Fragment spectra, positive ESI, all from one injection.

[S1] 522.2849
148.004 10000, 427.320 5708 (C26H44NaO3+), 486.261 3899, 351.297 3140, 445.326 1996, 352.312 1868, 445.300 1812 (C24H45O5S+), 487.260 1492, 369.302 1257, 370.312 1221, 427.275 1094, 488.265 1094, 184.078 1058 (C7H15NNaOS+), 427.230 938, 428.336 909, 522.286 873 (precursor), 119.086 838 (C9H11+), 387.325 838 (C24H44NaO2+), 505.278 838, 161.127 789, 362.260 789, 446.319 703
-> The ion is C26H45NNaO6S+. Likely class: Steroids and steroid derivatives. Confidence 0.99. It comes off at 5.1 min.
Possible structures for C26H45NO6S [M+Na]+ (probability): 0.07 Taurodeoxycholic acid, CC(CCC(=O)NCCS(=O)(=O)O)C1CCC2C3CCC4CC(O)CCC4(C)C3CC(O)C12C | 0.06 Taurochenodeoxycholic acid, CC(CCC(=O)NCCS(=O)(=O)O)C1CCC2C3C(O)CC4CC(O)CCC4(C)C3CCC12C | 0.87 not listed

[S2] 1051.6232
341.304 10000 (C21H41O3+), 421.270 3582, 342.306 3020, 526.309 2827, 508.301 2439, 524.372 1688, 155.014 1510, 422.262 1411, 184.073 998 (C5H15NO4P+), 267.262 904, 354.296 900, 421.197 806, 173.026 759, 260.050 734, 509.305 695, 106.055 665, 106.042 631, 548.292 610, 343.299 601 (C24H39O+), 342.259 503, 527.287 482, 109.108 435
-> The ion is C48H97N2O18P2+. Likely class: Glycerophospholipids. Confidence 0.93. It comes off at 6.5 min.

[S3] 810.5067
184.076 10000 (C12H10NO+), 669.486 5938, 385.272 3206, 670.493 2883, 131.087 1362, 413.264 1356 (C19H42O7P+), 201.166 1251, 671.493 1013, 386.273 1005, 117.072 1002, 415.267 942, 119.091 899, 414.270 795, 328.257 726, 95.089 638, 105.075 612, 145.101 555 (C11H13+), 670.397 552, 159.120 519, 133.105 502, 354.283 491, 161.135 456
-> The ion is C47H73NO8P+. Likely class: Glycerophospholipids. Confidence 0.97. It comes off at 8.2 min.

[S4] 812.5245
184.074 10000, 671.498 3467, 672.510 1460 (C41H71NO4P+), 385.271 1316 (C18H42O6P+), 203.182 1041, 145.101 659 (C11H13+), 185.074 618, 201.170 518, 117.074 464, 131.085 450 (C10H11+), 105.077 439, 669.509 415, 673.491 396, 161.135 388, 386.279 384, 107.090 367, 169.101 362, 133.101 356, 184.029 350, 143.091 338, 171.121 330, 119.083 325
-> Precursor ion composition C47H75NO8P+; no structure assigned. It comes off at 8.5 min.

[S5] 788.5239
184.075 10000 (C12H10NO+), 647.502 4080 (C43H67O4+), 648.514 1405 (C39H71NO4P+), 361.263 608, 201.162 492, 649.502 492, 158.971 474, 203.181 438, 175.144 428, 277.177 421, 263.232 374, 226.954 372, 647.386 349, 645.511 346, 164.013 302, 119.086 287, 162.138 277, 307.272 274, 354.275 274, 269.215 269, 295.195 269, 147.124 256
-> The ion is C45H75NO8P+. Likely class: Glycerophospholipids. Confidence 0.92. It comes off at 8.6 min.

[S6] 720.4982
184.075 10000 (C12H10NO+), 385.275 6523 (C25H37O3+), 386.284 2197, 251.231 1792, 252.876 1251, 185.077 1014, 121.103 974, 336.224 906, 337.228 872, 718.505 859, 200.954 852, 446.829 839, 119.087 811, 226.949 784, 581.487 717, 238.266 710, 133.102 696 (C10H13+), 131.081 690, 385.166 690, 378.870 656, 218.931 622, 410.264 588
-> Level 4: C41H71NO7P+. It comes off at 8.6 min.

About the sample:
Source given for the study: animalia
Acquired on: maXis
Preparation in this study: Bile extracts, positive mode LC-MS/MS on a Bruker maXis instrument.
Method: positive mode LC-MS/MS, maXis
Material: bile
Title: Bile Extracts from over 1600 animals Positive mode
